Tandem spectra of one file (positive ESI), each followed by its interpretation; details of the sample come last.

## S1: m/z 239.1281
57.0706  84 C4H9+
59.0500  307 C3H7O+
73.0292  691 C3H5O2+
81.0706  89 C6H9+
83.0864  49 C6H11+
87.0448  62 C4H7O2+
89.0604  1000 C4H9O2+
93.0705  49 C7H9+
95.0862  99 C7H11+
97.0655  55 C6H9O+
101.0603  134 C5H9O2+
103.0758  62 C5H11O2+
105.0341  427 C7H5O+
107.0711  51 C4H11O3+
107.0861  54 C8H11+
109.1016  80 C8H13+
115.0760  41 C6H11O2+
119.0863  68 C9H11+
123.0444  42 C7H7O2+
125.0602  79 C7H9O2+
133.0863  505 C6H13O3+
137.0968  45 C9H13O+
151.0972  79 C6H15O4+ (loss of C7H4)
161.0121  56
161.0971  41 C11H13O+ (loss of C2H6O3)
163.0757  510 C10H11O2+ (loss of C3H8O2)
175.1129  62 C12H15O+ (loss of CH2O2 + H2O)
177.1128  73
179.1072  60 C11H15O2+ (loss of C2H4O2)
181.0862  182 C10H13O3+ (loss of C3H6O)
193.1231  41 C12H17O2+ (loss of CH2O2)
194.1906  78
195.1231  462
215.9132  42
220.0982  49
223.1186  45
-> Ion formula probably C13H19O4+. RT = 6.9 min

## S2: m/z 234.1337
57.0707  61 C4H9+
59.0500  33
69.0707  60 C5H9+
81.0705  29
89.0603  81 C4H9O2+
90.9483  62
95.0862  48 C7H11+
97.0655  45 C6H9O+
99.0443  29
101.0605  62 C5H9O2+
109.1019  28
111.0445  159 C6H7O2+
111.0810  32
111.1174  107 C8H15+
129.0550  64 C6H9O3+
139.0757  34
146.9617  80
149.9613  49
153.0914  38
155.0705  211 C8H11O3+ (loss of C2H9NO2)
161.9617  28
163.9776  30
164.9720  106
171.1025  37
173.0813  505 C8H13O4+ (loss of C2H7NO)
175.9761  62
179.1072  75
181.0864  44 C10H13O3+ (loss of 2 H2O + NH3)
193.1388  72
199.0969  169 C10H15O4+ (loss of H2O + NH3)
202.1077  31
204.0082  39
215.9103  34
217.1075  1000 C10H17O5+ (loss of NH3)
217.1949  52
218.1108  76
-> Ion formula C10H20NO5+; adduct and structure open. RT = 7.0 min

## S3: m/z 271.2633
57.0708  424 C4H9+
58.0659  122
59.0500  609 C3H7O+
62.0609  113
69.0707  239 C5H9+
71.0864  343 C5H11+
81.0706  238 C6H9+
83.0863  181 C6H11+
85.0655  104 C5H9O+
85.1019  207 C6H13+
89.0604  720
90.0557  128
93.0706  102 C7H9+
95.0862  271 C7H11+
97.0654  197 C6H9O+
97.1020  119 C7H13+
99.0448  396
103.0760  1000 C5H11O2+
104.0794  110
109.1016  194 C8H13+
111.0811  122 C7H11O+
123.0809  119
123.1174  215 C9H15+
133.0863  329
147.1019  182
171.1259  302
202.1081  114
208.9853  92
229.2167  152 C14H29O2+ (loss of C3H6)
240.2327  846
241.2367  96
252.9752  143
253.0639  190
253.1656  167
254.2484  133
271.2636  356 C17H35O2+ precursor
-> C17H35O2+; most likely C17H34O2 as [M+H]+. No structure assigned. Class: Fatty Acyls. RT = 7.0 min.
Possible structures for C17H34O2 [M+H]+ (probability): 0.16 Isopropyl myristate, CCCCCCCCCCCCCC(=O)OC(C)C | 0.03 FA 17:0, CCCCCCCCCCCCCCCCC(=O)O | 0.81 other

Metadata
Source given for the study: environmental samples
Sample: material: fracking fluid; method: amino acid targeted analysis
Project: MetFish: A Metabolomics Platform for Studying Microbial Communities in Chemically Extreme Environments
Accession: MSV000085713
